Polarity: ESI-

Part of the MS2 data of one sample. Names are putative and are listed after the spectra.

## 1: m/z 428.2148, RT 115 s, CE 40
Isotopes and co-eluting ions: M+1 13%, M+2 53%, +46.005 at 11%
428.214 ... 999 precursor
171.076 ... 482 C7H11N2O3-
201.087 ... 324 C8H13N2O4-
226.119 ... 294 C10H16N3O3-
96.008 ... 270 C4H2NO2-
139.086 ... 170 C7H11N2O-
398.205 ... 120
129.102 ... 115 C6H13N2O-
127.085 ... 104
111.019 ... 73 C4H3N2O2-
128.034 ... 64 C5H6NO3-
78.957 ... 56
74.023 ... 42 C2H4NO2-
155.117 ... 39 C8H15N2O-
127.051 ... 35 C5H7N2O2-
157.098 ... 35 C7H13N2O2-
153.065 ... 34 C7H9N2O2-
113.071 ... 33 C5H9N2O-
114.054 ... 32 C5H8NO2-
167.044 ... 29 C7H7N2O3-
384.145 ... 23
124.038 ... 22
## 2: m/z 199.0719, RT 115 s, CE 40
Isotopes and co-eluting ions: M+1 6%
199.071 ... 999 precursor
155.081 ... 659 C7H11N2O2- (loss of CO2)
82.029 ... 189 C4H4NO-
99.055 ... 169 C4H7N2O-
88.039 ... 158 C3H6NO2-
127.050 ... 134 C5H7N2O2- (loss of C3H4O2)
84.044 ... 42 C4H6NO-
126.042 ... 32
127.084 ... 28
112.039 ... 26
96.969 ... 21
116.927 ... 18
112.075 ... 15
155.104 ... 15
110.024 ... 14
131.044 ... 14
78.958 ... 14
## 3: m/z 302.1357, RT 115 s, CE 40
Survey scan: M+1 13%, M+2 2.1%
302.134 ... 999 precursor
272.124 ... 437 C11H18N3O5- (loss of CH2O)
74.024 ... 391 C2H4NO2-
186.124 ... 331 C8H16N3O2-
141.102 ... 275 C7H13N2O-
58.029 ... 221 C2H4NO-
129.102 ... 210 C6H13N2O-
104.034 ... 171 C3H6NO3-
198.124 ... 130
240.135 ... 127 C11H18N3O3- (loss of CH2O3)
115.050 ... 127 C4H7N2O2-
284.124 ... 92 C12H18N3O5- (loss of H2O)
197.092 ... 91 C9H13N2O3-
112.936 ... 90
215.104 ... 79
267.097 ... 77 C12H15N2O5- (loss of H2O + NH3)
173.092 ... 68 C7H13N2O3-
155.082 ... 65 C7H11N2O2-
88.039 ... 64 C3H6NO2-
138.054 ... 60 C7H8NO2-
98.024 ... 59 C4H4NO2-
73.039 ... 50 C2H5N2O-
## 4: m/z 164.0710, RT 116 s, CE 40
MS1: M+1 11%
147.044 ... 999 C9H7O2- (loss of NH3)
164.071 ... 739 precursor
72.008 ... 309 C2H2NO2- (loss of C7H8)
103.054 ... 50 C8H7- (loss of CH3NO2)
91.054 ... 38
## 5: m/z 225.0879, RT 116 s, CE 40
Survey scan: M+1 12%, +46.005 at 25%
225.087 ... 999 precursor
181.097 ... 496 C9H13N2O2- (loss of CO2)
80.964 ... 374
165.066 ... 265 C8H9N2O2- (loss of C2H4O2)
144.908 ... 160
153.066 ... 156 C7H9N2O2- (loss of C3H4O2)
113.071 ... 98 C5H9N2O-
152.058 ... 93
112.039 ... 92 C5H6NO2-
71.013 ... 86 C3H3O2-
113.023 ... 82 C5H5O3-
59.013 ... 64 C2H3O2-
125.035 ... 63 C5H5N2O2-
179.082 ... 50 C9H11N2O2- (loss of CH2O2)
123.056 ... 46 C6H7N2O-
82.029 ... 46 C4H4NO-
167.045 ... 42 C7H7N2O3- (loss of C3H6O)
207.077 ... 42 C10H11N2O3- (loss of H2O)
67.018 ... 36 C4H3O-
143.034 ... 31 C6H7O4- (loss of C4H6N2)
85.028 ... 17
96.959 ... 16
## 6: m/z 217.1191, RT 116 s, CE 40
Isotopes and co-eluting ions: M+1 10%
187.108 ... 999 C8H15N2O3- (loss of CH2O)
217.119 ... 766 precursor
130.086 ... 712 C6H12NO2- (loss of C3H5NO2)
143.118 ... 216 C7H15N2O- (loss of C2H2O3)
116.927 ... 132
96.959 ... 124
73.040 ... 100 C2H5N2O-
112.936 ... 76
173.093 ... 42 C7H13N2O3- (loss of C2H4O)
58.995 ... 33
199.851 ... 29
136.973 ... 22
199.108 ... 21
## 7: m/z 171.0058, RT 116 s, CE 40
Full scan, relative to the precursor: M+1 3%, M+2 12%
78.958 ... 999 O3P- (loss of C3H8O3)
171.005 ... 207 precursor
96.969 ... 62 H2O4P- (loss of C3H6O2)
## 8: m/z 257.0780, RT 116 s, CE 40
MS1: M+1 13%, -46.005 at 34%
128.034 ... 999 C5H6NO3-
257.074 ... 579 precursor
239.066 ... 455 C10H11N2O5- (loss of H2O)
197.045 ... 369 C9H9O5- (loss of CH4N2O)
80.964 ... 249
82.029 ... 206 C4H4NO-
127.050 ... 185 C5H7N2O2-
169.096 ... 152 C8H13N2O2- (loss of C2O4)
213.085 ... 141 C9H13N2O4- (loss of CO2)
59.012 ... 119 C2H3O2-
84.044 ... 111 C4H6NO-
111.007 ... 88 C5H3O3-
113.070 ... 79 C5H9N2O-
123.007 ... 74
195.074 ... 73 C9H11N2O3- (loss of CH2O3)
113.023 ... 70 C5H5O3-
225.007 ... 65
109.039 ... 62 C5H5N2O-
128.013 ... 57
167.034 ... 51 C8H7O4- (loss of C2H6N2O2)
116.928 ... 50
109.076 ... 45 C6H9N2-
## 9: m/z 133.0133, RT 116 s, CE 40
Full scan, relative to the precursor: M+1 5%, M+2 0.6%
115.002 ... 999 C4H3O4- (loss of H2O)
71.013 ... 517 C3H3O2- (loss of CH2O3)
133.013 ... 439 precursor
115.920 ... 244
72.992 ... 108 C2HO3- (loss of C2H4O2)
89.023 ... 87 C3H5O3- (loss of CO2)
100.932 ... 47
87.008 ... 27 C3H3O3- (loss of CH2O2)
## 10: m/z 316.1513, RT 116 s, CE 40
74.024 ... 999 C2H4NO2-
128.034 ... 766 C5H6NO3-
286.180 ... 596
129.102 ... 500 C6H13N2O-
187.108 ... 452 C8H15N2O3-
211.145 ... 355 C11H19N2O2-
242.187 ... 351
254.188 ... 326
141.101 ... 259 C7H13N2O-
102.055 ... 249 C4H8NO2-
104.033 ... 232 C3H6NO3-
169.098 ... 223 C8H13N2O2-
115.086 ... 187 C5H11N2O-
298.141 ... 181
143.118 ... 179 C7H15N2O-
146.045 ... 142 C5H8NO4-
272.161 ... 141 C12H22N3O4- (loss of CO2)
116.927 ... 130
130.086 ... 130 C6H12NO2-
223.108 ... 119 C11H15N2O3- (loss of C2H7NO3)
229.154 ... 117 C11H21N2O3- (loss of C2HNO3)
88.040 ... 102 C3H6NO2-
## 11: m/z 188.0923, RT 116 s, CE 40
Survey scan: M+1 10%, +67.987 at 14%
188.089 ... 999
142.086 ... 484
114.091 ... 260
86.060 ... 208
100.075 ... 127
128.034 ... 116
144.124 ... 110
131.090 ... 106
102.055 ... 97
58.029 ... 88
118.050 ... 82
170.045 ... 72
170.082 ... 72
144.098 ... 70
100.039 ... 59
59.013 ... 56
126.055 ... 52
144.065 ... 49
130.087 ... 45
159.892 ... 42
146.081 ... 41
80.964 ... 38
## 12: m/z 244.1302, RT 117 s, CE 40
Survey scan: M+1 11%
244.130 ... 999 precursor
130.086 ... 782 C6H12NO2-
113.035 ... 243 C4H5N2O2-
98.024 ... 180 C4H4NO2-
227.104 ... 179
74.024 ... 163 C2H4NO2-
141.102 ... 159 C7H13N2O-
200.140 ... 114 C9H18N3O2- (loss of CO2)
226.119 ... 112 C10H16N3O3- (loss of H2O)
58.029 ... 96 C2H4NO-
87.055 ... 86 C3H7N2O-
143.118 ... 84 C7H15N2O-
183.112 ... 76 C9H15N2O2- (loss of CH3NO2)
169.098 ... 74 C8H13N2O2- (loss of C2H5NO2)
129.102 ... 73 C6H13N2O-
114.018 ... 47 C4H4NO3-
70.028 ... 44 C3H4NO-
96.008 ... 42 C4H2NO2-
210.076 ... 41
80.964 ... 39
215.801 ... 37
87.008 ... 35 C3H3O3-
## 13: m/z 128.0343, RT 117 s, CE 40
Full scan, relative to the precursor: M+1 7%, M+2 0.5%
128.034 ... 999 precursor
82.029 ... 20 C4H4NO- (loss of CH2O2)
84.044 ... 11 C4H6NO- (loss of CO2)
## 14: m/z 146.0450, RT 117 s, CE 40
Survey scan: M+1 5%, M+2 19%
102.055 ... 999 C4H8NO2- (loss of CO2)
128.034 ... 493 C5H6NO3- (loss of H2O)
146.045 ... 390 precursor
## 15: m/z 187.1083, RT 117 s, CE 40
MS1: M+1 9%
187.108 ... 999 precursor
143.118 ... 565 C7H15N2O- (loss of CO2)
130.086 ... 523 C6H12NO2- (loss of C2H3NO)
73.040 ... 197 C2H5N2O-
125.096 ... 82
74.023 ... 40 C2H4NO2-
125.024 ... 18
126.091 ... 13
114.091 ... 12
## 16: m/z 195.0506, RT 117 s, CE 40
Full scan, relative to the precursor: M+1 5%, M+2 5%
195.050 ... 999 precursor
75.008 ... 787 C2H3O3-
129.018 ... 424 C5H5O4- (loss of CH6O3)
80.964 ... 295
99.008 ... 175 C4H3O3- (loss of C2H8O4)
59.013 ... 161 C2H3O2-
87.008 ... 124 C3H3O3-
71.013 ... 86 C3H3O2-
85.029 ... 60 C4H5O2-
57.033 ... 59 C3H5O-
177.040 ... 47 C6H9O6- (loss of H2O)
96.958 ... 47
72.992 ... 42 C2HO3-
89.024 ... 34 C3H5O3-
159.030 ... 34 C6H7O5- (loss of 2 H2O)
## 17: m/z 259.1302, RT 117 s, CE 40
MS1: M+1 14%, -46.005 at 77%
259.130 ... 999 precursor
130.086 ... 994 C6H12NO2-
128.034 ... 403 C5H6NO3-
88.039 ... 394 C3H6NO2-
74.023 ... 389 C2H4NO2-
187.108 ... 380 C8H15N2O3- (loss of C3H4O2)
78.958 ... 358
96.968 ... 268
241.124 ... 256
143.082 ... 243 C6H11N2O2-
171.150 ... 227 C9H19N2O- (loss of C2O4)
115.086 ... 225 C5H11N2O-
129.102 ... 196 C6H13N2O-
80.964 ... 195
215.140 ... 181
143.118 ... 173 C7H15N2O-
102.055 ... 152 C4H8NO2-
197.129 ... 135 C10H17N2O2- (loss of CH2O3)
115.003 ... 134 C4H3O4-
169.063 ... 114
215.101 ... 111 C9H15N2O4- (loss of C2H4O)
71.013 ... 107 C3H3O2-
## 18: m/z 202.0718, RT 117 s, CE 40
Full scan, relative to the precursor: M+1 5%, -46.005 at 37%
130.086 ... 999 C6H12NO2- (loss of C2O3)
202.071 ... 617 precursor
88.039 ... 560 C3H6NO2-
86.060 ... 509 C4H8NO-
80.964 ... 354
114.055 ... 347 C5H8NO2- (loss of C3H4O3)
184.061 ... 326 C8H10NO4- (loss of H2O)
158.082 ... 296 C7H12NO3- (loss of CO2)
158.046 ... 219 C6H8NO4- (loss of C2H4O)
85.028 ... 198 C4H5O2-
87.044 ... 195 C4H7O2-
59.013 ... 189 C2H3O2-
158.118 ... 171
128.035 ... 166 C5H6NO3- (loss of C3H6O2)
156.066 ... 161 C7H10NO3- (loss of CH2O2)
122.060 ... 147 C7H8NO- (loss of CH4O4)
115.002 ... 137 C4H3O4- (loss of C4H9NO)
140.071 ... 130 C7H10NO2- (loss of CH2O3)
73.028 ... 108 C3H5O2-
112.039 ... 103 C5H6NO2- (loss of C3H6O3)
74.024 ... 102 C2H4NO2-
86.024 ... 97 C3H4NO2-
## 19: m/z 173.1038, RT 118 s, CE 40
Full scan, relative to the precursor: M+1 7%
131.081 ... 999 C5H11N2O2- (loss of CH2N2)
173.102 ... 118 precursor
85.028 ... 75 C4H5O2- (loss of C2H8N4)
129.102 ... 45
156.077 ... 42 C6H10N3O2- (loss of NH3)
116.070 ... 39
111.008 ... 37
## 20: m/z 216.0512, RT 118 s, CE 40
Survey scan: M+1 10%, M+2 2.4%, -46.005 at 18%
172.061 ... 999 C7H10NO4- (loss of CO2)
86.024 ... 849 C3H4NO2-
128.070 ... 420 C6H10NO2- (loss of C2O4)
186.058 ... 179
88.039 ... 172 C3H6NO2-
173.092 ... 125
84.044 ... 104 C4H6NO-
100.076 ... 92 C5H10NO-
87.007 ... 91 C3H3O3-
154.048 ... 86 C7H8NO3- (loss of CH2O3)
130.087 ... 79
75.008 ... 78 C2H3O3-
110.060 ... 77 C6H8NO-
142.070 ... 74
80.964 ... 66
148.043 ... 64
100.039 ... 57 C4H6NO2-
99.925 ... 54
85.028 ... 46 C4H5O2-
154.072 ... 45
100.932 ... 41
141.067 ... 41
## 21: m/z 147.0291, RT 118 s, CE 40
129.018 ... 999 C5H5O4- (loss of H2O)
85.028 ... 717 C4H5O2- (loss of CH2O3)
103.039 ... 400 C4H7O3- (loss of CO2)
87.008 ... 327 C3H3O3- (loss of C2H4O2)
57.033 ... 300 C3H5O- (loss of C2H2O4)
101.023 ... 261 C4H5O3- (loss of CH2O2)
103.057 ... 249
71.049 ... 152
75.008 ... 151 C2H3O3- (loss of C3H4O2)
102.055 ... 74
89.022 ... 70
59.013 ... 69 C2H3O2- (loss of C3H4O3)
72.992 ... 59 C2HO3- (loss of C3H6O2)
75.997 ... 37
97.987 ... 36
## 22: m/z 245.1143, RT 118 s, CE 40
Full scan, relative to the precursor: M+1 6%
130.086 ... 999 C6H12NO2-
227.102 ... 396 C10H15N2O4- (loss of H2O)
116.070 ... 338 C5H10NO2-
80.964 ... 273
113.035 ... 142 C4H5N2O2-
78.957 ... 131
131.089 ... 112
183.113 ... 110 C9H15N2O2- (loss of CH2O3)
129.102 ... 99 C6H13N2O-
173.092 ... 69 C7H13N2O3- (loss of C3H4O2)
128.034 ... 57 C5H6NO3-
127.051 ... 57 C5H7N2O2-
140.070 ... 54 C7H10NO2-
82.960 ... 52
98.023 ... 50 C4H4NO2-
126.044 ... 47
130.108 ... 43
228.105 ... 42
74.024 ... 42 C2H4NO2-
156.101 ... 42 C8H14NO2- (loss of C2H3NO3)
140.107 ... 37
210.076 ... 34
## 23: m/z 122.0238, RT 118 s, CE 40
122.022 ... 999 precursor
94.029 ... 526 C5H4NO- (loss of CO)
78.034 ... 140 C5H4N- (loss of CO2)
## 24: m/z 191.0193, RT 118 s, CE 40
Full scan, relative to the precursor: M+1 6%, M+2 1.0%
111.007 ... 999 C5H3O3- (loss of CH4O4)
87.008 ... 398 C3H3O3-
85.028 ... 253 C4H5O2-
191.019 ... 216 precursor
129.018 ... 63 C5H5O4- (loss of CH2O3)
57.033 ... 54 C3H5O-
173.008 ... 32 C6H5O6- (loss of H2O)
67.018 ... 23
## 25: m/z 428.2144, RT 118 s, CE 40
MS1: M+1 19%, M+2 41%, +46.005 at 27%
428.214 ... 999 precursor
171.077 ... 504 C7H11N2O3-
96.008 ... 312 C4H2NO2-
201.088 ... 290
139.086 ... 280 C7H11N2O-
226.117 ... 266 C10H16N3O3-
111.019 ... 206 C4H3N2O2-
398.209 ... 179
128.035 ... 139 C5H6NO3-
129.103 ... 133 C6H13N2O-
78.958 ... 102
127.087 ... 93 C6H11N2O-
116.071 ... 87 C5H10NO2-
348.128 ... 80 C15H18N5O5- (loss of C3H12O2)
167.044 ... 75 C7H7N2O3-
113.071 ... 68 C5H9N2O-
74.024 ... 53 C2H4NO2-
155.117 ... 50 C8H15N2O-
127.051 ... 49 C5H7N2O2-
112.936 ... 45
114.055 ... 45 C5H8NO2-
113.035 ... 45 C4H5N2O2-

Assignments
1 (428.2148): The ion is C18H30N5O7-. Likely class: Polypeptides.
2 (199.0719): The ion is C8H11N2O4-. Likely class: Carboxylic acids and derivatives.
3 (302.1357): Likely formula C12H21N3O6 ([M-H]-, ion C12H20N3O6-).
4 (164.0710): The ion is C9H10NO2-. Likely class: Carboxylic acids and derivatives.
5 (225.0879): The ion is C10H13N2O4-. Likely class: Carboxylic acids and derivatives.
6 (217.1191): The ion is C9H17N2O4-. Likely class: Carboxylic acids and derivatives.
7 (171.0058): Likely formula C3H9O6P ([M-H]-, ion C3H8O6P-).
Candidates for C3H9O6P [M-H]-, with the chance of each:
- Glycerol 3-phosphate, O=P(O)(O)OCC(O)CO (22%)
- Glycerol 2-phosphate, O=P(O)(O)OC(CO)CO (18%)
- none of these (60%)
8 (257.0780): The ion is C10H13N2O6-. Likely class: Carboxylic acids and derivatives.
9 (133.0133): Neutral formula C4H6O5 ([M-H]-); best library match Malic acid, SMILES O=C(O)CC(O)C(=O)O. Belongs to Organic acids and derivatives > Hydroxy acids and derivatives.
10 (316.1513): The ion is C13H22N3O6-.
11 (188.0923): Unassigned.
12 (244.1302): The ion is C10H18N3O4-. Likely class: Carboxylic acids and derivatives. May be an in-source fragment.
13 (128.0343): The ion is C5H6NO3-. Likely class: Carboxylic acids and derivatives.
14 (146.0450): The ion is C5H8NO4-. Likely class: Carboxylic acids and derivatives.
15 (187.1083): The ion is C8H15N2O3-. Likely class: Carboxylic acids and derivatives.
16 (195.0506): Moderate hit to Gluconic acid, O=C(O)C(O)C(O)C(O)C(O)CO; C6H12O7 as [M-H]-. The formula is firmer than the structure. Isomers are not excluded. Compound class: Organic oxygen compounds > Organooxygen compounds.
17 (259.1302): The ion is C11H19N2O5-. Likely class: Carboxylic acids and derivatives.
18 (202.0718): The ion is C8H12NO5-.
19 (173.1038): [M-H]- of Arginine (C6H14N4O2); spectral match. O=C(O)C(N)CCCNC(=N)N. Belongs to Organic acids and derivatives > Carboxylic acids and derivatives.
20 (216.0512): The ion is C8H10NO6-. Likely class: Carboxylic acids and derivatives.
21 (147.0291): The ion is C5H7O5-. Likely class: Fatty Acyls.
22 (245.1143): Likely formula C10H18N2O5 ([M-H]-, ion C10H17N2O5-). Likely class: Carboxylic acids and derivatives.
Candidates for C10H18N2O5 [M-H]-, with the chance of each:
- Asp-Ile, CCC(C)C(NC(=O)C(N)CC(=O)O)C(=O)O (15%)
- none of these (85%)
23 (122.0238): Likely formula C6H5NO2 ([M-H]-, ion C6H4NO2-).
Candidates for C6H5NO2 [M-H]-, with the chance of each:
- Isonicotinic acid, O=C(O)c1ccncc1 (24%)
- nicotinic acid, O=C(O)c1cccnc1 (10%)
- 1,4-dihydrofuro[3,4-b]pyrrol-6-one, O=C1OCc2cc[nH]c21 (10%)
- 2-hydroxy-4-iminocyclohexa-2,5-dien-1-one, N=C1C=CC(=O)C(O)=C1 (6%)
- 1H-pyrrole-2,5-dicarbaldehyde, O=Cc1ccc(C=O)[nH]1 (5%)
- none of these (45%)
24 (191.0193): Putatively Citric acid (C6H8O7, [M-H]-): O=C(O)CC(O)(CC(=O)O)C(=O)O A positional isomer or stereoisomer could give the same spectrum. Belongs to Organic acids and derivatives / Carboxylic acids and derivatives.
25 (428.2144): The ion is C18H30N5O7-. Likely class: Polypeptides.
